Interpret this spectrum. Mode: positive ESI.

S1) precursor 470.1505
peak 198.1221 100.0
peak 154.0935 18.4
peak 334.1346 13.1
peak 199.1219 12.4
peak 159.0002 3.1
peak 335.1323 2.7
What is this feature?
Likely formula C21H25N3O8 ([M+Na]+, ion C21H25N3NaO8+). This ion alone may not settle the call. (p = 0.91). RT = 1.3 min.
Annotated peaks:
154.0935 C5H13N3NaO+
334.1346 C14H21N3NaO5+

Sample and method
Organism or sample type: Antarctic bacteria
MS platform: Agilent QTOF
Preparation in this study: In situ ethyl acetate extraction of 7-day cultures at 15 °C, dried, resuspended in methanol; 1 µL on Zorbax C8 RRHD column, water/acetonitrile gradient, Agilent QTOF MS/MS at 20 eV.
Treatment: sodium nitroprusside (SNP)
Medium: R2YE
Title: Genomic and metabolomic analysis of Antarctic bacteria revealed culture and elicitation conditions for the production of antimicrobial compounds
